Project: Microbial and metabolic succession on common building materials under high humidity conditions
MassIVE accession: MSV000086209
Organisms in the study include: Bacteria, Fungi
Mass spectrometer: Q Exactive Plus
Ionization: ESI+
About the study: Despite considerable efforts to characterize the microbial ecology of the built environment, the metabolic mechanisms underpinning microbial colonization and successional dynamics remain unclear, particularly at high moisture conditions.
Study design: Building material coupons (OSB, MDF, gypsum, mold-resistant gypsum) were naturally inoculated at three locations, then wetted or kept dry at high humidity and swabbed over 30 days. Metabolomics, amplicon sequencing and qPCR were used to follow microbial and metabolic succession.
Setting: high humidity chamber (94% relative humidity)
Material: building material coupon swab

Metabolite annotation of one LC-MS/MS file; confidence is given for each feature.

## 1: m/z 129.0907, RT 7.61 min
55.0183 6 C3H3O+ (loss of C4H10O)
55.0549 60 C4H7+ (loss of C3H6O2)
57.0704 13 C4H9+ (loss of C3H4O2)
59.0496 19 C3H7O+ (loss of C4H6O)
69.0704 100 C5H9+ (loss of C2H4O2)
71.0496 53 C4H7O+ (loss of C3H6O)
73.0653 26 C4H9O+ (loss of C3H4O)
83.0495 8 C5H7O+ (loss of C2H6O)
83.0859 75 C6H11+ (loss of CH2O2)
84.0447 6
84.0810 5
87.0804 5 C5H11O+ (loss of C2H2O)
88.0760 30
88.1125 7
89.0598 6
93.0703 5 C7H9+ (loss of 2 H2O)
101.0599 14 C5H9O2+ (loss of C2H4)
111.0441 8
111.0803 24 C7H11O+ (loss of H2O)
111.1167 16
113.9637 16
129.0909 13 C7H13O2+ (precursor)
Best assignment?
Likely formula C7H12O2 ([M+H]+, ion C7H13O2+). Estimated probability 0.92.

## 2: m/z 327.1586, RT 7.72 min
59.0499 3
91.0549 3
98.9843 98
103.0547 2
109.0649 4
114.0916 4
121.0649 5 C8H9O+
131.0493 11 C9H7O+ (loss of C11H16O3)
133.0646 30 C9H9O+ (loss of C11H14O3)
135.0803 5 C9H11O+ (loss of C11H12O3)
137.0593 100 C8H9O2+ (loss of C12H14O2)
138.0623 3
145.0647 9 C10H9O+ (loss of C10H14O3)
147.0796 3
151.0751 11 C9H11O2+ (loss of C11H12O2)
157.0646 3
163.0748 66 C10H11O2+ (loss of C10H12O2)
189.0903 4
191.1072 2
240.0826 3
263.1072 9 C18H15O2+ (loss of C2H8O2)
295.1313 4
Annotation?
Composition C20H23O4+; not identified further. Estimated probability 1.00.
Possible structures (probability): Secoisolariciresinol, COc1cc(CC(CO)C(CO)Cc2ccc(O)c(OC)c2)ccc1O as [M+H-2H2O]+ 30%; CC=Cc1cc(OC)c2c(c1)C(C)C(c1ccc(O)c(OC)c1)O2 as [M+H]+ 5%; something else 65%

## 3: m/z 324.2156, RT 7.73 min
72.9181 7
81.0336 8 C5H5O+
86.0968 10
118.0631 6
149.0228 100 C8H5O3+ (loss of C10H25NO)
163.0387 39 C9H7O3+ (loss of C9H23NO)
181.0493 57 C9H9O4+ (loss of C9H21N)
185.2277 6
248.3015 7
248.7728 6
288.9928 7
Identity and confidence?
Composition C18H30NO4+; not identified further. Estimated probability 0.98.

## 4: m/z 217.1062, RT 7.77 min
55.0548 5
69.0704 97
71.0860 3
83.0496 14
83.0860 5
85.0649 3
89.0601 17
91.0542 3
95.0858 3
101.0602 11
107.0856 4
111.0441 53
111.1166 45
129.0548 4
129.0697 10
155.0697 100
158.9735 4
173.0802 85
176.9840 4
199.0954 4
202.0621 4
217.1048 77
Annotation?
Unknown.

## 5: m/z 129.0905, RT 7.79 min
55.0549 51 C4H7+ (loss of C3H6O2)
57.0704 11 C4H9+ (loss of C3H4O2)
59.0496 16 C3H7O+ (loss of C4H6O)
69.0704 100 C5H9+ (loss of C2H4O2)
71.0497 46 C4H7O+ (loss of C3H6O)
73.0651 19 C4H9O+ (loss of C3H4O)
83.0494 5 C5H7O+ (loss of C2H6O)
83.0859 66 C6H11+ (loss of CH2O2)
84.0445 4
84.0808 10
87.0041 6
88.0760 29
88.1123 7
89.0601 7
93.0695 3
101.0596 5 C5H9O2+ (loss of C2H4)
111.0444 3
111.0804 27 C7H11O+ (loss of H2O)
111.1168 18
111.9683 5
113.9634 21
129.0906 15 C7H13O2+ (precursor)
What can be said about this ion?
Likely formula C7H12O2 ([M+H]+, ion C7H13O2+). Estimated probability 0.91.
